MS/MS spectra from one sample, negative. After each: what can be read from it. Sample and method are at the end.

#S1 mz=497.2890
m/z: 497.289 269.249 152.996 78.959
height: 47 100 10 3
annotation: [precursor] [C17H33O2-] [C3H6O5P-] -
Assignment: C23H46O9P-; most likely C23H47O9P as [M-H]-. No structure assigned. Likely class: Glycerophospholipids. Estimated probability 0.98. Energy setting: 27.5.

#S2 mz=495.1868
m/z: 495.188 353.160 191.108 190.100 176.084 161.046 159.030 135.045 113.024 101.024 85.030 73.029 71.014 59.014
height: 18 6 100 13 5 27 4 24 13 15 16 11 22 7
annotation: [precursor] [C18H25O7- (loss of C6H6O4)] [C12H15O2-] [C12H14O2-•] - [C6H9O5-] [C6H7O5-] [C8H7O2-] [C5H5O3-] [C4H5O3-] [C4H5O2-] [C3H5O2-] [C3H3O2-] [C2H3O2-]
Assignment: Tentative composition C24H31O11-. Estimated probability 0.51. Energy setting: 27.5.

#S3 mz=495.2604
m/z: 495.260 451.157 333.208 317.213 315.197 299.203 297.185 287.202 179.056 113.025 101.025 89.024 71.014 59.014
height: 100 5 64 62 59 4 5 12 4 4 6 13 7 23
annotation: [precursor] - [C20H29O4- (loss of C6H10O5)] [C20H29O3- (loss of C6H10O6)] [C20H27O3- (loss of C6H12O6)] [C20H27O2- (loss of C6H12O7)] - [C19H27O2-] [C6H11O6-] [C5H5O3-] [C4H5O3-] [C3H5O3-] [C3H3O2-] [C2H3O2-]
Assignment: C26H39O9-; most likely C26H40O9 as [M-H]-. No structure assigned. Estimated probability 0.94. Energy setting: 27.5.

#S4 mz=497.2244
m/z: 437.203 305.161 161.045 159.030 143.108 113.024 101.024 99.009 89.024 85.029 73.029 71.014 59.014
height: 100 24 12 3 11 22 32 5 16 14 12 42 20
annotation: [C19H33O11- (loss of C2H4O2)] [C14H25O7- (loss of C7H12O6)] [C6H9O5-] - [C8H15O2-] [C5H5O3-] [C4H5O3-] [C4H3O3-] [C3H5O3-] [C4H5O2-] [C3H5O2-] [C3H3O2-] [C2H3O2-]
Assignment: Ion formula C21H37O13-; adduct and structure open. Estimated probability 0.98. Energy setting: 27.5.

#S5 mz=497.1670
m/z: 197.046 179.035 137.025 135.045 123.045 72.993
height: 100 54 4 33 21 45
annotation: [C9H9O5-] [C9H7O4-] [C7H5O3-] [C8H7O2-] [C7H7O2-] [C2HO3-]
Assignment: C23H29O12-; most likely C23H30O12 as [M-H]-. No structure assigned. Estimated probability 0.93. Energy setting: 27.5.

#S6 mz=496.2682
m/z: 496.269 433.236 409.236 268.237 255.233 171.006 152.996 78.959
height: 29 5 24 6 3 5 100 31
annotation: [precursor] - [C19H38O7P- (loss of C3H5NO2)] - [C16H31O2-] - [C3H6O5P-] [O3P-]
Assignment: [M-H]- of LPS 16:0, C22H44NO9P; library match, given at the level the spectrum supports. The spectrum gives chain length, not branching or attachment site. Energy setting: 27.5.

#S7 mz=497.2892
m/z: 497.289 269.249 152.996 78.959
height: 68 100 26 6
annotation: [precursor] [C17H33O2-] [C3H6O5P-] [O3P-]
Assignment: Level 3: LPG 17:0 | C23H47O9P | [M-H]-. Energy setting: 27.5.

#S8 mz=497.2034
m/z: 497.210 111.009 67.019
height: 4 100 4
annotation: - [C5H3O3-] -
Assignment: Tentative composition C24H33O11-. Estimated probability 0.73. Energy setting: 27.5.

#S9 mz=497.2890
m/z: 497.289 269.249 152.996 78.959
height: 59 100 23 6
annotation: [precursor] [C17H33O2-] [C3H6O5P-] [O3P-]
Assignment: C23H46O9P-; most likely C23H47O9P as [M-H]-. No structure assigned. Likely class: Glycerophospholipids. Estimated probability 0.98. Energy setting: 27.5.

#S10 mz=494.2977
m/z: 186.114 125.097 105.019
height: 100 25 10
annotation: [C9H16NO3-] [C8H13O-] [C3H5O4-]
Assignment: The ion is best explained as C23H44NO10-. Energy setting: 27.5.

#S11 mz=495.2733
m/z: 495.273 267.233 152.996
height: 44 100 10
annotation: [precursor] [C17H31O2-] [C3H6O5P-]
Assignment: [M-H]- of LPG 17:1, C23H45O9P (rule-based lipid annotation). Energy setting: 27.5.

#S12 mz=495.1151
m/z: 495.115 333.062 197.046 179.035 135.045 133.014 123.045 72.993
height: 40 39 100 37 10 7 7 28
annotation: [precursor] [C16H13O8- (loss of C6H10O5)] [C9H9O5-] [C9H7O4-] [C8H7O2-] [C4H5O5-] [C7H7O2-] [C2HO3-]
Assignment: C22H23O13-; most likely C22H24O13 as [M-H]-. No structure assigned. Estimated probability 0.98. Energy setting: 27.5.

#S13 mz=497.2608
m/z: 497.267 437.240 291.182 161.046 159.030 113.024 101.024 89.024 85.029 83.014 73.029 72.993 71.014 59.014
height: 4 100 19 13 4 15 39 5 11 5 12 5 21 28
annotation: - [C20H37O10- (loss of C2H4O2)] [C14H27O6-] [C6H9O5-] - [C5H5O3-] [C4H5O3-] [C3H5O3-] [C4H5O2-] [C4H3O2-] [C3H5O2-] [C2HO3-] [C3H3O2-] [C2H3O2-]
Assignment: Ion formula C22H41O12-; adduct and structure open. Estimated probability 0.98. Energy setting: 27.5.

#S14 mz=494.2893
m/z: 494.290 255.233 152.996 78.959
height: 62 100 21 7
annotation: [precursor] [C16H31O2-] [C3H6O5P-] [O3P-]
Assignment: C23H45NO8P-; most likely C23H46NO8P as [M-H]-. No structure assigned. Likely class: Glycerophospholipids. Estimated probability 0.99. Energy setting: 27.5.
Chance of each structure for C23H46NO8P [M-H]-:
  CCCCCCCCCCCCCCCC(=O)OCC(O)COP(=O)(O)OCCNC(C)=O: 47%
  other: 53%

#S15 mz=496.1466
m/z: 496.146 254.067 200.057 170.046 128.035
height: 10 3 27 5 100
annotation: [precursor] - [C8H10NO5-] [C7H8NO4-] [C5H6NO3-]
Assignment: Level 4: C22H27NO12 | [M-H]-. Energy setting: 27.5.

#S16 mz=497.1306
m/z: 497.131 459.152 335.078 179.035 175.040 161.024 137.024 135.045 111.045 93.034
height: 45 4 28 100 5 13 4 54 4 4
annotation: [precursor] - [C16H15O8- (loss of C6H10O5)] [C9H7O4-] [C10H7O3-] [C9H5O3-] - [C8H7O2-] [C6H7O2-] -
Assignment: C22H25O13-; most likely C22H26O13 as [M-H]-. No structure assigned. Estimated probability 1.00. Energy setting: 27.5.

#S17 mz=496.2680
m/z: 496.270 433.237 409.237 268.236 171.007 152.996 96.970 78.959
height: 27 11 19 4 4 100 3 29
annotation: [precursor] - [C19H38O7P- (loss of C3H5NO2)] - - [C3H6O5P-] [H2O4P-] [O3P-]
Assignment: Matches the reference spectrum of LPS 16:0: C22H44NO9P, ion [M-H]-. Energy setting: 27.5.

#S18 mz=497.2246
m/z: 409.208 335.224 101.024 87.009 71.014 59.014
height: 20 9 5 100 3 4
annotation: [C18H33O10- (loss of C3H4O3)] - [C4H5O3-] [C3H3O3-] - -
Assignment: The ion is best explained as C21H37O13-. Energy setting: 27.5.

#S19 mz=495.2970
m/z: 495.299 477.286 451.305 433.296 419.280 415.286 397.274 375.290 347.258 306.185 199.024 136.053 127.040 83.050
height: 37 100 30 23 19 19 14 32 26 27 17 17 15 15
annotation: [precursor] [C27H41O7- (loss of H2O)] [C26H43O6- (loss of CO2)] [C26H41O5- (loss of CH2O3)] [C25H39O5- (loss of C2H4O3)] [C26H39O4- (loss of CH4O4)] [C26H37O3- (loss of CH6O5)] [C24H39O3- (loss of C3H4O5)] [C22H35O3- (loss of C5H8O5)] [C18H26O4-•] [C8H7O6-] [C8H8O2-•] [C6H7O3-] [C5H7O-]
Assignment: C27H43O8-; most likely C27H44O8 as [M-H]-. No structure assigned. Estimated probability 0.83. Energy setting: 27.5.

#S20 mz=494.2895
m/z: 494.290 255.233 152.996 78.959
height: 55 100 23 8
annotation: [precursor] [C16H31O2-] [C3H6O5P-] [O3P-]
Assignment: C23H45NO8P-; most likely C23H46NO8P as [M-H]-. No structure assigned. Estimated probability 0.99. Energy setting: 27.5.
Chance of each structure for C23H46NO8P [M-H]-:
  CCCCCCCCCCCCCCCC(=O)OCC(O)COP(=O)(O)OCCNC(C)=O: 47%
  other: 53%

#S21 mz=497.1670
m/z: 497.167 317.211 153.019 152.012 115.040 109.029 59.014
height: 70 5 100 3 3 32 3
annotation: [precursor] - [C7H5O4-] - - [C6H5O2-] -
Assignment: C23H29O12- fits the precursor and fragments; [M-H]- of C23H30O12. Structure not assigned. Energy setting: 27.5.

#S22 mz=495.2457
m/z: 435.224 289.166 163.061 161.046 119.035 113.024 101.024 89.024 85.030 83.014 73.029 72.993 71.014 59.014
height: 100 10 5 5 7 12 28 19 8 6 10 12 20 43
annotation: [C20H35O10- (loss of C2H4O2)] [C14H25O6-] [C6H11O5-] [C6H9O5-] [C4H7O4-] [C5H5O3-] [C4H5O3-] [C3H5O3-] [C4H5O2-] [C4H3O2-] [C3H5O2-] [C2HO3-] [C3H3O2-] [C2H3O2-]
Assignment: Ion formula C22H39O12-; adduct and structure open. Estimated probability 1.00. Energy setting: 27.5.

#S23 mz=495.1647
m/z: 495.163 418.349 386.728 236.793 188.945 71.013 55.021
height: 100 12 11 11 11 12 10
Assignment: Not annotated. Energy setting: 27.5.

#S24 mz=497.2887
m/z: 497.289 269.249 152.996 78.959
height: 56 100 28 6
annotation: [precursor] [C17H33O2-] [C3H6O5P-] [O3P-]
Assignment: lysophosphatidylglycerol; LPG 17:0; C23H47O9P; [M-H]-. Energy setting: 27.5.

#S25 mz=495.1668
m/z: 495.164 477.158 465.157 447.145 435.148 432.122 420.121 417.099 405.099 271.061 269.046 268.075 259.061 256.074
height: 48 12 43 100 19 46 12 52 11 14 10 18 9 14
annotation: [precursor] [C27H25O8- (loss of H2O)] [C26H25O8- (loss of CH2O)] [C26H23O7- (loss of CH4O2)] - [C25H20O7-•] [C24H20O7-•] [C24H17O7- (loss of C3H10O2)] [C23H17O7- (loss of C4H10O2)] [C15H11O5-] [C15H9O5-] [C16H12O4-•] [C14H11O5-] [C15H12O4-•]
Assignment: Ion formula C27H27O9-; adduct and structure open. Estimated probability 0.98. Energy setting: 27.5.

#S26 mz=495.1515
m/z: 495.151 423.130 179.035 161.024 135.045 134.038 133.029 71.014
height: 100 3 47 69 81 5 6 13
annotation: [precursor] - [C9H7O4-] [C9H5O3-] [C8H7O2-] - [C8H5O2-] [C3H3O2-]
Assignment: C23H27O12-; most likely C23H28O12 as [M-H]-. No structure assigned. Estimated probability 0.99. Energy setting: 27.5.

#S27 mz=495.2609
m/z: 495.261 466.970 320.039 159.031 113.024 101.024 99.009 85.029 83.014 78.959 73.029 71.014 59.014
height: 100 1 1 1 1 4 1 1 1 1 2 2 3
annotation: [precursor] - - [C6H7O5-] [C5H5O3-] [C4H5O3-] [C4H3O3-] [C4H5O2-] [C4H3O2-] - [C3H5O2-] [C3H3O2-] [C2H3O2-]
Assignment: C26H39O9-; most likely C26H40O9 as [M-H]-. No structure assigned. Estimated probability 0.93. Energy setting: 27.5.

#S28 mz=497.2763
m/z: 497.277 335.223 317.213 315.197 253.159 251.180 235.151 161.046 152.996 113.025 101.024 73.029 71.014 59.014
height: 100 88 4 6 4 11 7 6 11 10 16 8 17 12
annotation: [precursor] [C20H31O4- (loss of C6H10O5)] [C20H29O3- (loss of C6H12O6)] [C20H27O3- (loss of C6H14O6)] - [C19H23-] - [C6H9O5-] - [C5H5O3-] [C4H5O3-] [C3H5O2-] [C3H3O2-] [C2H3O2-]
Assignment: C26H41O9-; most likely C26H42O9 as [M-H]-. No structure assigned. Estimated probability 0.94. Energy setting: 27.5.

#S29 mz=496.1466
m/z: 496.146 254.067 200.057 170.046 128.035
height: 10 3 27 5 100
annotation: [precursor] - [C8H10NO5-] [C7H8NO4-] [C5H6NO3-]
Assignment: Formula only (level 4): C22H27NO12, [M-H]-. Energy setting: 27.5.

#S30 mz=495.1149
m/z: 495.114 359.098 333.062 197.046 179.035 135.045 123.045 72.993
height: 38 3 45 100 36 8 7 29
annotation: [precursor] - [C16H13O8- (loss of C6H10O5)] [C9H9O5-] [C9H7O4-] [C8H7O2-] [C7H7O2-] [C2HO3-]
Assignment: C22H23O13-; most likely C22H24O13 as [M-H]-. No structure assigned. Estimated probability 0.99. Energy setting: 27.5.

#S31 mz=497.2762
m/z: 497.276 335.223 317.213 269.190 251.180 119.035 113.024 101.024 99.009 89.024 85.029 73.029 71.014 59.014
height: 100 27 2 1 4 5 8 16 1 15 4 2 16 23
annotation: [precursor] [C20H31O4- (loss of C6H10O5)] [C20H29O3- (loss of C6H12O6)] [C19H25O-] [C19H23-] [C4H7O4-] [C5H5O3-] [C4H5O3-] [C4H3O3-] [C3H5O3-] [C4H5O2-] [C3H5O2-] [C3H3O2-] [C2H3O2-]
Assignment: C26H41O9-; most likely C26H42O9 as [M-H]-. No structure assigned. Estimated probability 0.96. Energy setting: 27.5.

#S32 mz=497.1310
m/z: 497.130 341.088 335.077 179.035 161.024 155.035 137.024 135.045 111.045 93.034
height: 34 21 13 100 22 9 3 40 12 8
annotation: [precursor] [C15H17O9- (loss of C7H8O4)] [C16H15O8- (loss of C6H10O5)] [C9H7O4-] [C9H5O3-] [C7H7O4-] - [C8H7O2-] [C6H7O2-] [C6H5O-]
Assignment: C22H25O13-; most likely C22H26O13 as [M-H]-. No structure assigned. Estimated probability 1.00. Energy setting: 27.5.

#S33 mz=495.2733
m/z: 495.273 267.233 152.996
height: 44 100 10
annotation: [precursor] [C17H31O2-] [C3H6O5P-]
Assignment: [M-H]- of LPG 17:1, C23H45O9P (rule-based lipid annotation). Energy setting: 27.5.

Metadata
Organism listed for the study: Coptis chinensis
MS platform: Q Exactive
Study: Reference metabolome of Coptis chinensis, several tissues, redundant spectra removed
